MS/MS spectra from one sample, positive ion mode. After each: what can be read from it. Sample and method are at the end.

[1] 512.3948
57.0704 (5.2) [C4H9+]
62.0608 (4.6) [C2H8NO+]
67.0550 (4.5) [C5H7+]
81.0705 (20.3) [C6H9+]
84.0813 (6.2) [C5H10N+]
95.0861 (4.7) [C7H11+]
102.0916 (43.9) [C5H12NO+]
123.1171 (39.7) [C9H15+]
255.2017 (4.9)
255.2319 (69.8) [C16H31O2+]
294.7018 (4.9)
312.2898 (100.0) [C19H38NO2+]
338.3075 (3.9)
350.9102 (4.3)
404.8521 (4.3)
512.3951 (17.9) [C29H54NO6+ (precursor)]
Interpretation: Ion formula probably C29H54NO6+. (p = 0.77). It comes off at 5.3 min.

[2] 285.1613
57.0706 (35.1) [C4H9+]
91.0547 (2.7)
95.0496 (11.6)
147.1167 (5.0) [C11H15+]
173.0362 (100.0) [C7H10O3P+]
229.0988 (32.7) [C11H18O3P+ loss of C4H8]
Interpretation: C15H26O3P+; most likely C15H25O3P as [M+H]+. No structure assigned. Class: Benzene and substituted derivatives. (p = 0.98). It comes off at 5.7 min.
Possible structures for C15H25O3P [M+H]+ (probability): (2,4-ditert-butylphenoxy)-methylphosphinic acid, CC(C)(C)c1ccc(OP(C)(=O)O)c(C(C)(C)C)c1, p=0.32 | (2,4-ditert-butylphenyl) methyl hydrogen phosphite, COP(O)Oc1ccc(C(C)(C)C)cc1C(C)(C)C, p=0.18 | none of these, p=0.50

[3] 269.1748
57.0706 (14.8) [C4H9+]
73.0654 (7.5) [C4H9O+]
83.0861 (4.5) [C6H11+]
95.0860 (8.9) [C7H11+]
107.0857 (4.7) [C8H11+]
109.0651 (2.2)
109.1015 (28.0) [C8H13+]
111.0810 (4.7) [C7H11O+]
123.0807 (2.9)
123.1169 (3.2)
125.0964 (7.7) [C8H13O+]
135.0805 (14.9) [C9H11O+]
135.1172 (2.7)
137.0963 (10.4) [C9H13O+]
139.0755 (17.2) [C8H11O2+]
149.1326 (17.9) [C11H17+]
151.1116 (2.5)
151.1482 (17.2) [C11H19+]
153.0911 (3.2)
167.1431 (14.2) [C11H19O+]
175.1484 (4.4) [C13H19+ loss of C2H6O4]
177.1276 (2.5)
191.1432 (9.2) [C13H19O+ loss of C2H6O3]
193.1591 (8.7) [C13H21O+ loss of C2H4O3]
195.1381 (100.0) [C12H19O2+ loss of C3H6O2]
237.1485 (2.0)
269.1751 (3.0) [C15H25O4+ (precursor)]
Interpretation: C15H25O4+; most likely C15H24O4 as [M+H]+. No structure assigned. (p = 0.91). It comes off at 5.2 min.

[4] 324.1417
57.0706 (3.7)
67.0549 (4.5) [C5H7+]
81.0704 (31.5) [C6H9+]
95.0860 (5.0) [C7H11+]
115.0393 (18.6) [C5H7O3+]
123.1170 (79.2) [C9H15+]
133.0496 (5.2) [C5H9O4+]
155.0315 (100.0) [C5H8NaO4+]
219.2113 (3.8)
277.1410 (51.4)
279.1203 (6.0) [C13H20NaO5+ loss of CH3NO]
324.1415 (7.2) [C14H23NNaO6+ (precursor)]
Interpretation: C14H23NNaO6+; most likely C14H23NO6 as [M+Na]+. No structure assigned. Class: Fatty Acyls. (p = 0.96). It comes off at 5.2 min.

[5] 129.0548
52.8927 (3.4)
53.0392 (4.1) [C4H5+ loss of C2H4O3]
55.0549 (100.0) [C4H7+ loss of C2H2O3]
55.9350 (7.6)
59.0498 (21.4) [C3H7O+ loss of C3H2O2]
64.9053 (3.5)
69.0705 (5.2)
83.0496 (42.6) [C5H7O+ loss of CH2O2]
101.0599 (21.2) [C5H9O2+ loss of CO]
111.0438 (8.3) [C6H7O2+ loss of H2O]
Interpretation: C6H9O3+; most likely C6H8O3 as [M+H]+. No structure assigned. Class: Lactones. (p = 0.81). It comes off at 5.5 min.
Possible structures for C6H8O3 [M+H]+ (probability): Oxepane-2,7-dione, O=C1CCCCC(=O)O1, p=0.14 | none of these, p=0.86

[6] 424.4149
57.0706 (8.3) [C4H9+]
62.0607 (100.0) [C2H8NO+]
67.0546 (2.7)
69.0705 (70.8) [C5H9+]
83.0861 (11.4) [C6H11+]
95.0861 (2.6)
125.1329 (2.8)
168.1752 (2.3)
218.9683 (12.8)
283.2266 (3.8)
283.2630 (84.4) [C18H35O2+]
300.2895 (69.1) [C18H38NO2+]
303.3413 (2.7)
342.3287 (6.1)
424.4148 (78.9) [C27H54NO2+ (precursor)]
Interpretation: C27H54NO2+; most likely C27H53NO2 as [M+H]+. No structure assigned. Class: Fatty Acyls. (p = 0.95). It comes off at 5.7 min.
Possible structures for C27H53NO2 [M+H]+ (probability): CCCCCCCCCCCCCCCC(=O)OCCN1C(C)(C)CCCC1(C)C (in silico), p=0.19 | none of these, p=0.81

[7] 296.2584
55.0186 (7.2) [C3H3O+]
55.0550 (8.5) [C4H7+]
57.0706 (100.0) [C4H9+]
67.0549 (36.0) [C5H7+]
69.0706 (19.2) [C5H9+]
71.0862 (4.3) [C5H11+]
79.0548 (8.6) [C6H7+]
81.0704 (40.9) [C6H9+]
83.0860 (9.9) [C6H11+]
85.0650 (4.5) [C5H9O+]
93.0704 (13.9) [C7H9+]
95.0860 (43.3) [C7H11+]
97.0651 (6.4) [C6H9O+]
97.1014 (5.0) [C7H13+]
107.0859 (12.8) [C8H11+]
109.1015 (36.4) [C8H13+]
113.0963 (4.4) [C7H13O+]
119.0856 (10.2) [C9H11+]
121.1013 (11.9) [C9H13+]
123.1170 (13.6) [C9H15+]
125.0964 (9.5) [C8H13O+]
127.1118 (57.4) [C8H15O+]
133.1017 (6.1) [C10H13+]
135.1170 (22.9) [C10H15+]
137.0961 (5.8) [C9H13O+]
137.1322 (4.8) [C10H17+]
139.1117 (9.7) [C9H15O+]
147.1169 (4.4) [C11H15+]
149.1328 (6.4) [C11H17+]
153.1278 (11.6) [C10H17O+]
155.1425 (5.5) [C10H19O+]
169.1223 (23.6) [C10H17O2+]
243.2099 (5.6)
251.2364 (4.9)
261.2212 (9.5) [C18H29O+ loss of H2O + NH3]
279.2320 (37.8) [C18H31O2+ loss of NH3]
Interpretation: Ion formula C18H34NO2+; adduct and structure open. (p = 0.99). It comes off at 5.6 min.

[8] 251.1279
55.0549 (6.0) [C4H7+]
57.0704 (4.3) [C4H9+]
59.9347 (2.8)
83.0497 (18.2) [C5H7O+]
83.0544 (3.1)
98.9845 (3.4)
101.0599 (11.4) [C5H9O2+]
107.0858 (3.6)
123.0802 (3.4)
133.0648 (100.0) [C9H9O+]
211.8694 (3.1)
224.2152 (6.2)
224.2374 (4.7)
Interpretation: C14H19O4+; most likely C14H18O4 as [M+H]+. No structure assigned. (p = 0.90). It comes off at 5.7 min.

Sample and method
Listed for the study as a whole: Botrytis cinerea, Bacillus subtilis
Acquired on: Q Exactive HF
Method: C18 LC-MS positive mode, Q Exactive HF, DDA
Project: Botrytis-Bacillus - Interaction
Accession: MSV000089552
